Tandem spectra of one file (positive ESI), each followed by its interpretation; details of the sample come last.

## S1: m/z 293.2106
strong (>30%): 55.055 [C4H7+] 67.055 [C5H7+] 69.071 [C5H9+] 71.086 [C5H11+] 79.055 [C6H7+] 81.070 [C6H9+] 83.086 [C6H11+] 91.055 [C7H7+] 93.070 [C7H9+] 95.050 [C6H7O+] 95.086 [C7H11+] 105.070 [C8H9+] 107.049 [C7H7O+] 107.086 [C8H11+] 109.101 [C8H13+] 119.086 [C9H11+] 121.101 [C9H13+] 133.101 [C10H13+] 137.046 151.112 [C10H15O+] 163.111 [C11H15O+] 275.200 277.216 293.211 [C18H29O3+ precursor]
medium (5-30%): 55.019 [C3H3O+] 57.071 [C4H9+] 99.081 [C6H11O+] 291.299
Result: Ion formula C18H29O3+; adduct and structure open. (p = 1.00). Elutes at 162 s.

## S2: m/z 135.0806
strong (>30%): 79.055 [C6H7+ (loss of C3H4O)] 91.055 [C7H7+ (loss of C2H4O)] 105.070 [C8H9+ (loss of CH2O)] 135.080 [C9H11O+ precursor]
medium (5-30%): 53.039 [C4H5+ (loss of C5H6O)] 55.019 [C3H3O+ (loss of C6H8)] 67.055 [C5H7+ (loss of C4H4O)] 69.071 [C5H9+ (loss of C4H2O)] 81.034 [C5H5O+ (loss of C4H6)] 81.070 [C6H9+ (loss of C3H2O)] 93.070 [C7H9+ (loss of C2H2O)] 94.041 94.065 95.049 [C6H7O+ (loss of C3H4)] 95.086 106.065 106.073 107.049 [C7H7O+ (loss of C2H4)] 107.086 [C8H11+ (loss of CO)] 109.065 [C7H9O+ (loss of C2H2)] 109.101 110.035 115.055 117.070 [C9H9+ (loss of H2O)] 118.065 119.035 133.065 133.101
Result: Ion formula C9H11O+; adduct and structure open. (p = 0.99). Elutes at 148 s.

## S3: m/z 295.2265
strong (>30%): 55.055 [C4H7+] 67.055 [C5H7+] 69.070 [C5H9+] 71.086 [C5H11+] 79.055 [C6H7+] 81.070 [C6H9+] 91.055 [C7H7+] 93.070 [C7H9+] 95.086 [C7H11+] 107.086 [C8H11+] 277.216 [C18H29O2+ (loss of H2O)] 295.226 [C18H31O3+ precursor]
medium (5-30%): 55.019 [C3H3O+] 81.034 [C5H5O+] 83.086 [C6H11+] 95.050 [C6H7O+] 97.065 [C6H9O+] 97.102 [C7H13+] 99.081 [C6H11O+] 105.070 [C8H9+] 109.101 [C8H13+] 111.081 [C7H11O+] 121.101 [C9H13+] 125.096 [C8H13O+] 133.101 [C10H13+] 135.117 [C10H15+] 151.112 [C10H15O+] 278.219
Result: Ion formula C18H31O3+; adduct and structure open. (p = 1.00). Elutes at 153 s.

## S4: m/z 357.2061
strong (>30%): 57.034 [C3H5O+] 67.055 [C5H7+] 69.071 [C5H9+] 79.055 [C6H7+] 81.034 [C5H5O+] 81.070 [C6H9+] 83.050 [C5H7O+] 85.029 [C4H5O2+] 91.055 [C7H7+] 93.070 [C7H9+] 95.050 [C6H7O+] 95.086 [C7H11+] 105.070 [C8H9+] 107.049 [C7H7O+] 107.086 [C8H11+] 109.065 [C7H9O+] 117.070 [C9H9+] 119.086 [C9H11+] 129.070 [C10H9+] 131.086 [C10H11+] 137.046 143.086 [C11H11+] 155.086 [C12H11+] 169.101 [C13H13+] 339.195 [C22H27O3+ (loss of H2O)] 357.206 [C22H29O4+ precursor]
medium (5-30%): 71.050 [C4H7O+] 104.107
Result: Formula only (level 4): ion C22H29O4+; adduct uncertain. Elutes at 149 s.

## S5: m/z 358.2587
strong (>30%): 67.055 [C5H7+] 79.055 [C6H7+] 81.070 [C6H9+] 85.029 [C4H5O2+] 91.055 [C7H7+] 93.070 [C7H9+] 95.086 [C7H11+] 105.070 [C8H9+] 358.258 [C19H36NO5+ precursor]
medium (5-30%): 55.055 [C4H7+] 60.045 [C2H6NO+] 69.071 [C5H9+] 71.050 [C4H7O+] 95.049 [C6H7O+] 107.049 [C7H7O+] 107.086 [C8H11+] 109.065 [C7H9O+] 117.070 [C9H9+] 119.086 [C9H11+] 129.070 [C10H9+] 131.086 [C10H11+] 133.102 [C10H13+] 137.046 143.086 [C11H11+] 145.101 [C11H13+] 155.086 [C12H11+] 169.101 [C13H13+] 339.194
Result: Lipid: CAR 12:1;O (C19H35NO5, [M+H]+). The places of the oxygens and of any double bond are not determined. Elutes at 152 s.

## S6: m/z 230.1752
strong (>30%): 67.055 [C5H7+] 69.071 [C5H9+] 81.070 [C6H9+] 212.164 [C12H22NO2+ (loss of H2O)]
medium (5-30%): 55.055 [C4H7+] 56.966 57.034 [C3H5O+] 79.055 [C6H7+] 81.034 [C5H5O+] 83.086 [C6H11+] 91.055 [C7H7+] 93.070 [C7H9+] 95.086 [C7H11+] 97.065 [C6H9O+] 105.070 [C8H9+] 107.086 [C8H11+] 109.065 [C7H9O+] 109.101 [C8H13+] 117.070 [C9H9+] 119.086 [C9H11+] 129.070 131.086 [C10H11+ (loss of C2H13NO3)] 135.117 [C10H15+ (loss of C2H9NO3)] 143.086 149.133 [C11H17+ (loss of CH7NO3)] 166.159 [C11H20N+ (loss of CH2O2 + H2O)] 213.167 228.231
Result: Ion formula C12H24NO3+; adduct and structure open. (p = 0.99). Elutes at 148 s.

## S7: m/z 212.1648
strong (>30%): 55.055 [C4H7+] 67.055 [C5H7+] 69.070 [C5H9+] 79.055 [C6H7+] 81.034 [C5H5O+] 81.070 [C6H9+] 83.086 [C6H11+] 88.076 [C4H10NO+] 91.055 [C7H7+] 93.070 [C7H9+] 95.086 [C7H11+] 97.065 [C6H9O+] 107.086 [C8H11+] 149.132 [C11H17+ (loss of CH5NO2)] 166.159 [C11H20N+ (loss of CH2O2)] 212.164 [C12H22NO2+ precursor]
medium (5-30%): 55.019 [C3H3O+] 56.966 57.071 [C4H9+] 71.050 [C4H7O+] 83.050 [C5H7O+] 105.034 [C7H5O+] 105.070 [C8H9+] 109.101 [C8H13+] 111.081 [C7H11O+] 121.101 [C9H13+ (loss of C3H9NO2)] 149.060 166.122 [C10H16NO+ (loss of C2H6O)]
Result: Ion formula C12H22NO2+; adduct and structure open. (p = 0.98). Elutes at 148 s.

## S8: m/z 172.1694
strong (>30%): 72.045 [C3H6NO+] 89.071 172.169 [C10H22NO+ precursor]
medium (5-30%): 55.055 [C4H7+] 57.071 [C4H9+] 67.055 [C5H7+] 69.070 [C5H9+] 74.061 [C3H8NO+ (loss of C7H14)] 81.070 [C6H9+ (loss of C4H13NO)] 83.086 [C6H11+ (loss of C4H11NO)] 88.076 [C4H10NO+ (loss of C6H12)] 89.940 91.055 93.058 95.086 [C7H11+ (loss of C3H11NO)] 102.092 [C5H12NO+ (loss of C5H10)] 109.102 [C8H13+ (loss of C2H9NO)] 117.070 122.019 129.070 130.966 131.085 132.003 143.086 145.101 148.977 150.014 170.096
Result: Likely formula C10H21NO ([M+H]+, ion C10H22NO+). (p = 0.91). Elutes at 162 s.
Possible structures for C10H21NO [M+H]+ (probability): Decanamide, CCCCCCCCCC(N)=O: 0.13 | other: 0.87

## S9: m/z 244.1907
strong (>30%): 226.180 [C13H24NO2+ (loss of H2O)]
medium (5-30%): 55.055 [C4H7+] 57.071 [C4H9+] 67.055 [C5H7+] 69.071 [C5H9+] 79.055 [C6H7+] 81.070 [C6H9+] 83.086 [C6H11+] 93.070 [C7H9+] 95.086 [C7H11+] 97.102 [C7H13+] 107.086 [C8H11+] 121.101 [C9H13+] 163.148 [C12H19+ (loss of CH7NO3)] 180.175 [C12H22N+ (loss of CH2O2 + H2O)] 198.185 [C12H24NO+ (loss of CH2O2)] 208.169 [C13H22NO+ (loss of 2 H2O)] 227.183
weak (<5%): 71.086 91.055 97.065 [C6H9O+] 100.076 109.102 111.081 131.086 173.132 181.159 [C12H21O+ (loss of CH5NO2)] 226.216
Result: Likely formula C13H25NO3 ([M+H]+, ion C13H26NO3+). (p = 0.97). Elutes at 152 s.
Possible structures for C13H25NO3 [M+H]+ (probability): 13-amino-13-oxotridecanoic acid, NC(=O)CCCCCCCCCCCC(=O)O (in silico): 0.21 | other: 0.79

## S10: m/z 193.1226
strong (>30%): 79.055 [C6H7+] 81.070 [C6H9+] 91.055 [C7H7+] 93.070 [C7H9+] 105.070 [C8H9+ (loss of C4H8O2)] 133.065 [C9H9O+ (loss of C3H8O)] 133.101 [C10H13+ (loss of C2H4O2)] 135.044 [C8H7O2+ (loss of C4H10)]
medium (5-30%): 56.965 58.066 67.055 [C5H7+] 81.034 [C5H5O+] 95.049 [C6H7O+ (loss of C6H10O)] 95.086 [C7H11+ (loss of C5H6O2)] 107.049 [C7H7O+ (loss of C5H10O)] 107.086 [C8H11+ (loss of C4H6O2)] 109.065 [C7H9O+ (loss of C5H8O)] 117.070 [C9H9+ (loss of C3H8O2)] 119.086 [C9H11+ (loss of C3H6O2)] 121.101 [C9H13+ (loss of C3H4O2)] 131.086 [C10H11+ (loss of C2H6O2)] 135.080 [C9H11O+ (loss of C3H6O)] 135.117 [C10H15+ (loss of C2H2O2)] 147.081 [C10H11O+ (loss of C2H6O)] 147.117 [C11H15+ (loss of CH2O2)] 149.096 [C10H13O+ (loss of C2H4O)] 175.112 [C12H15O+ (loss of H2O)] 193.122 [C12H17O2+ precursor]
Result: Ion formula C12H17O2+; adduct and structure open. (p = 0.92). Elutes at 150 s.

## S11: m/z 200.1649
strong (>30%): 67.055 [C5H7+] 69.070 [C5H9+] 81.070 [C6H9+] 85.065 [C5H9O+] 95.086 [C7H11+] 128.951 147.117 [C11H15+ (loss of 2 H2O + NH3)]
medium (5-30%): 55.055 [C4H7+] 55.935 71.050 [C4H7O+] 74.097 79.055 [C6H7+] 83.086 [C6H11+] 91.055 [C7H7+] 93.070 [C7H9+] 97.065 [C6H9O+] 105.070 [C8H9+ (loss of C3H13NO2)] 107.086 [C8H11+ (loss of C3H11NO2)] 119.086 [C9H11+ (loss of C2H11NO2)] 121.101 [C9H13+ (loss of C2H9NO2)] 123.117 [C9H15+ (loss of C2H7NO2)] 135.945 137.133 [C10H17+ (loss of CH5NO2)] 146.961 158.961 165.127 [C11H17O+ (loss of H2O + NH3)] 183.138 [C11H19O2+ (loss of NH3)] 200.164 [C11H22NO2+ precursor]
Result: Ion formula C11H22NO2+; adduct and structure open. (p = 0.96). Elutes at 148 s.

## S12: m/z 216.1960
strong (>30%): 55.055 [C4H7+] 56.966 57.071 [C4H9+] 67.055 [C5H7+] 69.071 [C5H9+] 79.055 [C6H7+] 81.070 [C6H9+] 83.086 [C6H11+] 91.055 [C7H7+] 93.070 [C7H9+] 95.086 [C7H11+] 97.065 [C6H9O+] 97.102 [C7H13+] 107.086 [C8H11+] 163.148 [C12H19+ (loss of 2 H2O + NH3)] 181.159 [C12H21O+ (loss of H2O + NH3)] 198.185 [C12H24NO+ (loss of H2O)]
medium (5-30%): 81.034 [C5H5O+] 83.050 [C5H7O+] 105.070 [C8H9+] 109.102 [C8H13+] 111.081 [C7H11O+] 121.101 [C9H13+ (loss of C3H13NO2)] 129.070 143.086 155.070 200.107 216.195 [C12H26NO2+ precursor]
Result: Ion formula C12H26NO2+; adduct and structure open. (p = 1.00). Elutes at 149 s.

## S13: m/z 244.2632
strong (>30%): 244.263 [C15H34NO+ precursor]
medium (5-30%): 57.071 [C4H9+] 62.061 [C2H8NO+] 71.086 [C5H11+] 85.102 [C6H13+]
weak (<5%): 55.055 58.074 69.070 81.070 226.180
Result: Ion formula C15H34NO+; adduct and structure open. (p = 1.00). Elutes at 159 s.

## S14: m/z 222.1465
strong (>30%): 222.146 [C11H21NNaO2+ precursor]
medium (5-30%): 56.966 58.066 [C3H8N+] 67.055 [C5H7+] 69.071 [C5H9+] 79.055 [C6H7+] 81.034 [C5H5O+] 81.070 [C6H9+] 91.055 [C7H7+] 93.070 [C7H9+] 95.050 [C6H7O+] 95.086 [C7H11+] 105.070 [C8H9+] 107.049 [C7H7O+] 107.086 [C8H11+] 113.964 117.070 [C9H9+] 119.049 119.086 [C9H11+] 129.070 145.101 [C11H13+ (loss of H8NNaO2)] 155.974 161.096 176.981 177.956 177.990 199.996 200.972
Result: Ion formula C11H21NNaO2+; adduct and structure open. Another ion of the same compound would help confirm this. (p = 0.94). Elutes at 147 s.

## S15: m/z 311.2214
strong (>30%): 55.019 [C3H3O+] 55.055 [C4H7+] 67.055 [C5H7+] 71.086 [C5H11+] 79.055 [C6H7+] 81.070 [C6H9+] 93.070 [C7H9+] 95.086 [C7H11+] 111.081 [C7H11O+] 293.211 [C18H29O3+ (loss of H2O)]
medium (5-30%): 69.070 [C5H9+] 83.050 [C5H7O+] 83.086 [C6H11+] 91.055 [C7H7+] 95.050 [C6H7O+] 97.102 [C7H13+] 99.081 [C6H11O+] 105.070 [C8H9+] 107.086 [C8H11+] 109.101 [C8H13+] 119.086 [C9H11+] 121.029 [C7H5O2+] 139.112 [C9H15O+] 151.112 [C10H15O+] 274.091 275.200 294.214 311.222 [C18H31O4+ precursor]
Result: Ion formula C18H31O4+; adduct and structure open. (p = 1.00). Elutes at 156 s.

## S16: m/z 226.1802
strong (>30%): 55.055 [C4H7+] 81.070 [C6H9+] 83.086 [C6H11+] 95.086 [C7H11+] 180.175 [C12H22N+ (loss of CH2O2)] 226.180 [C13H24NO2+ precursor]
medium (5-30%): 56.966 57.071 [C4H9+] 67.055 [C5H7+] 69.071 [C5H9+] 71.086 [C5H11+] 79.055 [C6H7+] 91.055 93.070 [C7H9+] 97.065 [C6H9O+] 97.102 [C7H13+] 100.076 [C5H10NO+] 107.086 [C8H11+] 109.101 [C8H13+] 111.081 [C7H11O+] 121.101 [C9H13+] 124.112 [C8H14N+] 163.148 [C12H19+ (loss of CH5NO2)] 173.132 181.159 [C12H21O+ (loss of CH3NO)] 181.178 198.185 208.169
Result: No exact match. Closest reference: FA 13:1;O2 ([M+H-H2O]+ 227.1642), shifted by -0.9840 (+HN -O). 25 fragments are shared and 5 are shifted. That gives C13H24NO2+. Reads as O replaced by NH (such as acid to amide). The scaffold is a hypothesis. Elutes at 151 s.

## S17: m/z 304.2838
strong (>30%): 304.284 [C17H38NO3+ precursor]
medium (5-30%): 56.050 [C3H6N+] 57.071 [C4H9+] 58.066 [C3H8N+] 71.086 [C5H11+] 74.061 [C3H8NO+] 88.076 [C4H10NO+] 113.060 [C6H9O2+] 118.086 [C5H12NO2+] 122.081 [C4H12NO3+] 256.263
weak (<5%): 60.045 [C2H6NO+] 69.034 79.055 81.070 [C6H9+] 85.102 [C6H13+] 86.060 [C4H8NO+] 89.079 91.054 104.071 105.070 257.267 286.273
Result: Ion formula C17H38NO3+; adduct and structure open. (p = 0.98). Elutes at 160 s.
Possible structures for C17H37NO3 [M+H]+ (probability): N,N-bis(2-hydroxyethyl)tridecan-1-amine oxide, CCCCCCCCCCCCC[N+]([O-])(CCO)CCO: 0.55 | other: 0.45

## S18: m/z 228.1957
strong (>30%): 55.055 [C4H7+] 67.055 [C5H7+] 81.070 [C6H9+] 83.086 [C6H11+] 95.086 [C7H11+] 109.101 [C8H13+] 175.148 [C13H19+ (loss of 2 H2O + NH3)]
medium (5-30%): 57.071 [C4H9+] 69.070 [C5H9+] 79.055 [C6H7+] 85.065 [C5H9O+] 91.055 [C7H7+] 93.070 [C7H9+] 96.089 97.065 [C6H9O+] 97.102 [C7H13+] 105.070 [C8H9+] 107.086 [C8H11+] 111.081 [C7H11O+] 119.086 [C9H11+] 121.101 [C9H13+] 123.117 [C9H15+] 133.101 [C10H13+ (loss of C3H13NO2)] 147.117 [C11H15+ (loss of C2H11NO2)] 151.148 [C11H19+ (loss of C2H7NO2)] 193.159 [C13H21O+ (loss of H2O + NH3)] 211.169 [C13H23O2+ (loss of NH3)] 228.196 [C13H26NO2+ precursor]
Result: Ion formula C13H26NO2+; adduct and structure open. (p = 1.00). Elutes at 155 s.

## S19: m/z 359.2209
strong (>30%): 55.055 [C4H7+] 67.055 [C5H7+] 69.070 [C5H9+] 71.050 [C4H7O+] 79.055 [C6H7+] 81.070 [C6H9+] 85.029 [C4H5O2+] 91.055 [C7H7+] 93.070 [C7H9+] 95.086 [C7H11+] 105.070 [C8H9+] 107.049 [C7H7O+] 107.086 [C8H11+] 109.065 [C7H9O+] 117.070 [C9H9+] 119.086 [C9H11+] 129.070 [C10H9+] 131.086 [C10H11+] 133.101 [C10H13+] 143.086 [C11H11+] 145.101 [C11H13+] 157.101 [C12H13+] 341.210 342.195
medium (5-30%): 95.050 [C6H7O+] 155.085 [C12H11+] 169.101 [C13H13+] 323.199
Result: Ion formula C22H31O4+; adduct and structure open. (p = 1.00). Elutes at 159 s.

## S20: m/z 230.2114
strong (>30%): 55.055 [C4H7+] 56.966 57.071 [C4H9+] 67.055 [C5H7+] 69.070 [C5H9+] 79.055 [C6H7+] 81.070 [C6H9+] 83.086 [C6H11+] 91.055 [C7H7+] 93.070 [C7H9+] 95.086 [C7H11+] 97.101 105.070 [C8H9+] 107.086 [C8H11+] 109.101 [C8H13+] 121.101 [C9H13+] 129.070 131.085 143.085
medium (5-30%): 97.065 [C6H9O+] 117.070 119.086 [C9H11+] 124.087 149.096 171.117 177.164 [C13H21+ (loss of 2 H2O + NH3)] 195.174 [C13H23O+ (loss of H2O + NH3)] 212.164
Result: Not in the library, but it fragments like Amafolone (CC12CCC3C(CCC4CC(N)C(O)CC43C)C1CCC2=O) offset by -76.0313 = -C6H4. (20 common, 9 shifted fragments) That gives C13H27NO2 ([M+H]+). The scaffold is a hypothesis. Elutes at 154 s.

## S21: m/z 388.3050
strong (>30%): 85.029 [C4H5O2+] 388.305 [C21H42NO5+ precursor]
medium (5-30%): 60.082 [C3H10N+] 67.055 [C5H7+] 69.071 [C5H9+] 79.055 [C6H7+] 81.070 [C6H9+] 86.097 [C5H12N+] 91.055 [C7H7+] 93.070 [C7H9+] 105.070 [C8H9+] 184.074
weak (<5%): 55.055 57.034 [C3H5O+] 81.034 84.081 86.032 95.086 [C7H11+] 107.049 [C7H7O+] 107.086 109.065 117.070 119.086 129.070 131.086 133.101 144.102 145.050
Result: Lipid: CAR 14:0;O (C21H41NO5, [M+H]+). Elutes at 160 s.

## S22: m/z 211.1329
strong (>30%): 55.055 [C4H7+] 67.055 [C5H7+] 69.070 [C5H9+] 79.055 [C6H7+] 81.034 [C5H5O+] 81.070 [C6H9+] 83.050 [C5H7O+] 83.086 [C6H11+] 91.055 [C7H7+] 93.070 [C7H9+] 95.050 [C6H7O+] 95.086 [C7H11+] 105.070 [C8H9+] 193.122 [C12H17O2+ (loss of H2O)] 211.132 [C12H19O3+ precursor]
medium (5-30%): 97.065 [C6H9O+] 97.102 [C7H13+] 107.086 [C8H11+] 109.101 [C8H13+] 111.081 [C7H11O+] 119.086 [C9H11+ (loss of C3H8O3)] 121.101 [C9H13+ (loss of C3H6O3)] 131.086 [C10H11+ (loss of C2H8O3)] 133.101 [C10H13+ (loss of C2H6O3)] 147.117 [C11H15+ (loss of CH2O2 + H2O)] 157.101 [C12H13+ (loss of 3 H2O)] 175.112 [C12H15O+ (loss of 2 H2O)] 175.148
Result: Ion formula C12H19O3+; adduct and structure open. (p = 1.00). Elutes at 156 s.
Possible structures for C12H18O3 [M+H]+ (probability): 2-furan-octanoic acid, O=C(O)CCCCCCCc1ccco1: 0.26 | other: 0.74

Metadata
Sample origin: Mus musculus
Acquired on: Q Exactive
This injection: method: C8 column, positive mode, Q Exactive; extract: methanol-water (1:1); latitude and longitude as deposited: 35.19 N, 97.44 W; material: heart slices
Data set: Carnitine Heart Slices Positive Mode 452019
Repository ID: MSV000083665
